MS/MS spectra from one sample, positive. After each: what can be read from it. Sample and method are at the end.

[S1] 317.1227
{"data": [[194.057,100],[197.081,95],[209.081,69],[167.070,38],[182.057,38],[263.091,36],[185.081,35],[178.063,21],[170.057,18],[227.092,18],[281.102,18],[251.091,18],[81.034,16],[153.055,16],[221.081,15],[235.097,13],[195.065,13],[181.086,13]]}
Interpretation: C14H21O8+; most likely C14H20O8 as [M+H]+. No structure assigned. Retention time: 2.1 min.
Peak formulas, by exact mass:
  81.034: C5H5O+
  153.055: C8H9O3+
  167.070: C9H11O3+
  170.057: C8H10O4+•
  178.063: C10H10O3+•
  181.086: C10H13O3+
  182.057: C9H10O4+•
  185.081: C9H13O4+
  194.057: C10H10O4+•
  195.065: C10H11O4+
  197.081: C10H13O4+
  209.081: C11H13O4+
  221.081: C12H13O4+
  227.092: C11H15O5+
  235.097: C13H15O4+
  251.091: C13H15O5+
  263.091: C14H15O5+
  281.102: C14H17O6+

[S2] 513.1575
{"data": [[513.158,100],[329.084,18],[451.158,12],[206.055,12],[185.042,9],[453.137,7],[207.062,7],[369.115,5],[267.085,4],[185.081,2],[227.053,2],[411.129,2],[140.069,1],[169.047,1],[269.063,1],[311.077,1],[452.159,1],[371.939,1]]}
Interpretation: C21H30NaO13+; most likely C21H30O13 as [M+Na]+. No structure assigned. Likely class: Saccharolipids. Retention time: 2.1 min.
Candidates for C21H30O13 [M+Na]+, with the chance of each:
  COc1cc(CO)cc(OC)c1OC1OC(COC(=O)CC(C)(O)CC(=O)O)C(O)C(O)C1O (in silico) 15%
  COc1cc(OC2OC(COC(=O)CC(C)(O)CC(=O)O)C(O)C(O)C2O)cc(OC)c1OC (in silico) 6%
  not listed 79%
Peak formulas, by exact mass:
  169.047: C6H10NaO4+
  185.042: C6H10NaO5+
  185.081: C9H13O4+
  206.055: C9H11NaO4+•
  207.062: C9H12NaO4+
  227.053: C8H12NaO6+
  267.085: C11H16NaO6+
  269.063: C10H14NaO7+
  311.077: C14H15O8+
  329.084: C12H18NaO9+
  369.115: C15H22NaO9+
  411.129: C19H23O10+
  451.158: C20H28NaO10+
  453.137: C19H26NaO11+
  513.158: precursor

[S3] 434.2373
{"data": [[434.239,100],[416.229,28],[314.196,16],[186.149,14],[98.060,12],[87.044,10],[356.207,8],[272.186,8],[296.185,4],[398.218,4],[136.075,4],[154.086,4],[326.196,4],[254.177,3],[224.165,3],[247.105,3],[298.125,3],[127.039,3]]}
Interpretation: Best formula C20H35NO9 as [M+H]+; not identified further. Retention time: 2.2 min.
Peak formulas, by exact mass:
  87.044: C4H7O2+
  98.060: C5H8NO+
  127.039: C6H7O3+
  136.075: C8H10NO+
  154.086: C8H12NO2+
  186.149: C10H20NO2+
  224.165: C13H22NO2+
  272.186: C14H26NO4+
  296.185: C16H26NO4+
  314.196: C16H28NO5+
  326.196: C17H28NO5+
  356.207: C18H30NO6+
  398.218: C20H32NO7+
  416.229: C20H34NO8+
  434.239: precursor

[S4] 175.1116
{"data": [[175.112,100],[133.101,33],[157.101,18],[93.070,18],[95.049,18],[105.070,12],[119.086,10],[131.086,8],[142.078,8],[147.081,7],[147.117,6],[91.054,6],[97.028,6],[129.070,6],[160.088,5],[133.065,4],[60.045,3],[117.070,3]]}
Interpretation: Composition C12H15O+; not identified further. Retention time: 2.2 min.
Peak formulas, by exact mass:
  91.054: C7H7+
  93.070: C7H9+
  95.049: C6H7O+
  105.070: C8H9+
  117.070: C9H9+
  119.086: C9H11+
  129.070: C10H9+
  131.086: C10H11+
  133.065: C9H9O+
  133.101: C10H13+
  142.078: C11H10+•
  147.081: C10H11O+
  147.117: C11H15+
  157.101: C12H13+
  160.088: C11H12O+•
  175.112: precursor

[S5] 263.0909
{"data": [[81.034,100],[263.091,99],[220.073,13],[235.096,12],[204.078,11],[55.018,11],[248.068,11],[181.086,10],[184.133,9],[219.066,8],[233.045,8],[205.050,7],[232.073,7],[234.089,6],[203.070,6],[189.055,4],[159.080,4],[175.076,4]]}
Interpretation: Composition C14H15O5+; not identified further. Retention time: 2.2 min.
Peak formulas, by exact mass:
  55.018: C3H3O+
  81.034: C5H5O+
  159.080: C11H11O+
  181.086: C10H13O3+
  189.055: C11H9O3+
  203.070: C12H11O3+
  204.078: C12H12O3+•
  205.050: C11H9O4+
  219.066: C12H11O4+
  220.073: C12H12O4+•
  233.045: C12H9O5+
  235.096: C13H15O4+
  248.068: C13H12O5+•
  263.091: precursor

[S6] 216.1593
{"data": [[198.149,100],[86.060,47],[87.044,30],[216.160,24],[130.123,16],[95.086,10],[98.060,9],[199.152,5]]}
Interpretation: C11H22NO3+; most likely C11H21NO3 as [M+H]+. No structure assigned. Retention time: 2.2 min.
Peak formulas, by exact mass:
  86.060: C4H8NO+
  87.044: C4H7O2+
  95.086: C7H11+
  98.060: C5H8NO+
  130.123: C7H16NO+
  198.149: C11H20NO2+
  216.160: precursor

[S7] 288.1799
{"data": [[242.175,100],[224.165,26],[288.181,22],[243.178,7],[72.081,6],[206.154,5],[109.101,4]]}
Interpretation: C14H26NO5+; most likely C14H25NO5 as [M+H]+. No structure assigned. Retention time: 2.2 min.
Peak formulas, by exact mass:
  72.081: C4H10N+
  206.154: C13H20NO+
  224.165: C13H22NO2+
  242.175: C13H24NO3+
  288.181: precursor

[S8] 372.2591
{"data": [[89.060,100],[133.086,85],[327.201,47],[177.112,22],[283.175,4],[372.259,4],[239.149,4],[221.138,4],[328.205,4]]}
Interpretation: C16H38NO8+; most likely C16H34O8 as [M+NH4]+. No structure assigned. Retention time: 2.2 min.
Candidates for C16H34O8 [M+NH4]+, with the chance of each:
  CCOCCOCCOCCOCCOCCOCCOCCO 20%
  not listed 80%
Peak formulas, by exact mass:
  89.060: C4H9O2+
  133.086: C6H13O3+
  177.112: C8H17O4+
  283.175: C12H27O7+
  327.201: C14H31O8+
  372.259: precursor

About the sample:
Instrument: Q Exactive
Run type: blank
Method: C18 RP-UHPLC Q Exactive positive
Project: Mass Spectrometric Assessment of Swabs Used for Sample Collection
Tags: Swab, metabolomics, GNPS, feces
Accession: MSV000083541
